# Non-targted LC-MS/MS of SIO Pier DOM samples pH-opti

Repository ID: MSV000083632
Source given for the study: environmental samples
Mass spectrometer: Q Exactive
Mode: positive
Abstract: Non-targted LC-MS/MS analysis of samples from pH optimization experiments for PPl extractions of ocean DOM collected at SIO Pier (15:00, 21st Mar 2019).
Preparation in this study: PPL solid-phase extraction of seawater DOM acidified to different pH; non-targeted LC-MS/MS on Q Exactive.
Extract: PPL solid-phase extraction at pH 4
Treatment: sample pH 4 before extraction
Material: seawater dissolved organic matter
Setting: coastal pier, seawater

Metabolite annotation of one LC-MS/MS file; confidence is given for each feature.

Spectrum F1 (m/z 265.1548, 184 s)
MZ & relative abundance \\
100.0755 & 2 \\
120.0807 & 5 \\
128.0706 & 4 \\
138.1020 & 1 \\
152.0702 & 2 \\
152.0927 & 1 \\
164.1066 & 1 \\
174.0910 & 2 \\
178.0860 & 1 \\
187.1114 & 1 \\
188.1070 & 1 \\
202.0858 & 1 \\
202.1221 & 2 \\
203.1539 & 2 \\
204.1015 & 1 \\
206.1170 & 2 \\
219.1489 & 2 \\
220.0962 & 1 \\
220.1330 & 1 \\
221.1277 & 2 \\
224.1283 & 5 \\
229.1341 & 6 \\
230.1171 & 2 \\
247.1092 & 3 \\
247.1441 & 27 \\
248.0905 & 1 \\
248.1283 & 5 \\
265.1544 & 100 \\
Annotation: Ion formula C14H21N2O3+; adduct and structure open.

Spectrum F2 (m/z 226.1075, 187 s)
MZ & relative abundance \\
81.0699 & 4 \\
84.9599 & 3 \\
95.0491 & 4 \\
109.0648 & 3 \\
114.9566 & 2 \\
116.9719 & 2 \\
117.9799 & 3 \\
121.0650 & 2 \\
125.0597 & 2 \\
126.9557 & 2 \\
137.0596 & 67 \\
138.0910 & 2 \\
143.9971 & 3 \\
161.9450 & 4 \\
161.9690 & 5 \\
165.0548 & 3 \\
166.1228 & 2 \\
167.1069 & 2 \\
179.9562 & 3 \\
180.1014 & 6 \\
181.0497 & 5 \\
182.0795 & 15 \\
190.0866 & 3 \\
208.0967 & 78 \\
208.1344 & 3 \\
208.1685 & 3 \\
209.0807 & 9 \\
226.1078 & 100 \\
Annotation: Fragments: 209.0807 C11H13O4+, 208.0967 C11H14NO3+, 137.0596 C8H9O2+. Likely formula C11H15NO4 ([M+H]+, ion C11H16NO4+).

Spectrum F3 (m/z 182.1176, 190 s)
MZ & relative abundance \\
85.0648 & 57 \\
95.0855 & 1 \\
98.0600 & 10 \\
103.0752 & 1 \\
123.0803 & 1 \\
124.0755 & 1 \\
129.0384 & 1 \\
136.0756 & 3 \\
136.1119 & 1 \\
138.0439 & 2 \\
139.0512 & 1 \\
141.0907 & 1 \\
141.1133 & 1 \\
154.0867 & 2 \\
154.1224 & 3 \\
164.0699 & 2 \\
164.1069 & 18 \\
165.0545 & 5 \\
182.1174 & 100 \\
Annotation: Fragment formulas: 164.1069 C10H14NO+, 154.1224 C9H16NO+, 154.0867 C8H12NO2+, 136.0756 C8H10NO+, 98.0600 C5H8NO+, 85.0648 C5H9O+. Ion formula C10H16NO2+; adduct and structure open.

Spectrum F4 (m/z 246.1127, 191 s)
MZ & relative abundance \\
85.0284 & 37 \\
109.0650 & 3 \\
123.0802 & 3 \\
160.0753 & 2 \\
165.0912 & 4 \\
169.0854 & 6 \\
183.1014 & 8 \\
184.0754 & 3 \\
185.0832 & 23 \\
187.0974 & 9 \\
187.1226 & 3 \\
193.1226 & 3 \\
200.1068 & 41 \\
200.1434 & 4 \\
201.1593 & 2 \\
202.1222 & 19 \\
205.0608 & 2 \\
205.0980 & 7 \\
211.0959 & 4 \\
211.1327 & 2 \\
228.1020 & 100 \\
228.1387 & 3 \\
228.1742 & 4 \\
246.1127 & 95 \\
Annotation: Ion formula C14H16NO3+; adduct and structure open.

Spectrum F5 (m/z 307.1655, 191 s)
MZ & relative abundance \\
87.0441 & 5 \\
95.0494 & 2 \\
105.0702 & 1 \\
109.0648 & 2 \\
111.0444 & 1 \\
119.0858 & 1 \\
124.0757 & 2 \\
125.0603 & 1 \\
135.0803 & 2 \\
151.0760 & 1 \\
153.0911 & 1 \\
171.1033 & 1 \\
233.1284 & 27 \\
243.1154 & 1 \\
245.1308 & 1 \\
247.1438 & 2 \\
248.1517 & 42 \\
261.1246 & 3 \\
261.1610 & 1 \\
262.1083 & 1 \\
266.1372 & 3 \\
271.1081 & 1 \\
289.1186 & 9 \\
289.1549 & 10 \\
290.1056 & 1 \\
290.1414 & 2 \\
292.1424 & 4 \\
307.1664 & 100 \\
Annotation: Peaks explained: 289.1549 C16H21N2O3+, 233.1284 C13H17N2O2+, 109.0648 C7H9O+, 87.0441 C4H7O2+. The ion is best explained as C16H23N2O4+.

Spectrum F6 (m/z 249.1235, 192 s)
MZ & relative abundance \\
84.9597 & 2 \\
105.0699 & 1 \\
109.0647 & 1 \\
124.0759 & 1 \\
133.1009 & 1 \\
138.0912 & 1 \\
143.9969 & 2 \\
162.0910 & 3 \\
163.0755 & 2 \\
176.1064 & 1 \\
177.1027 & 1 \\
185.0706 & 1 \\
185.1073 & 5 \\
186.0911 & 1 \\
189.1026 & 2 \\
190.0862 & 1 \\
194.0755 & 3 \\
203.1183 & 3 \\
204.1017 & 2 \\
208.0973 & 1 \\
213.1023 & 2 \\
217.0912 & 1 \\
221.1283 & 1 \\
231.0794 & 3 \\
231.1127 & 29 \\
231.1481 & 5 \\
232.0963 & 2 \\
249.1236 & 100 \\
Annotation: Ion formula C13H17N2O3+; adduct and structure open.

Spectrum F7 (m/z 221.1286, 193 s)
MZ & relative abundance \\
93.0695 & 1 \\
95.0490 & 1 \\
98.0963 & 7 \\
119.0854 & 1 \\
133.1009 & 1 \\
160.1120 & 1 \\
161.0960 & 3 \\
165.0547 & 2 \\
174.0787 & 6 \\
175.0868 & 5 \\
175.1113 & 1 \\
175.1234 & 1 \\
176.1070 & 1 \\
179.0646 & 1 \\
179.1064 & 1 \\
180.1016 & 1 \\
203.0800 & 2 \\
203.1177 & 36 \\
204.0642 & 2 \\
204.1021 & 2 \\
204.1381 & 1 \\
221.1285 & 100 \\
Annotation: Ion formula C12H17N2O2+; adduct and structure open.

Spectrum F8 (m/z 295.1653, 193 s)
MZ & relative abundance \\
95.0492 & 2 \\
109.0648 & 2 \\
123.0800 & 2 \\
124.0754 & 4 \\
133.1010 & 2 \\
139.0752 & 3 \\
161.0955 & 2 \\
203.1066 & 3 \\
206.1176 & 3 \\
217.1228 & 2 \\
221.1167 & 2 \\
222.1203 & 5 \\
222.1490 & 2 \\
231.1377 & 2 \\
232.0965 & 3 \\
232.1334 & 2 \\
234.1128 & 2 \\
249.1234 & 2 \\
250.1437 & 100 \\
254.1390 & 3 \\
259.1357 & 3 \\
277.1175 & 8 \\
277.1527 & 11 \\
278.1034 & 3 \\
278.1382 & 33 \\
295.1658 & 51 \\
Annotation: Ion formula C15H23N2O4+; adduct and structure open.
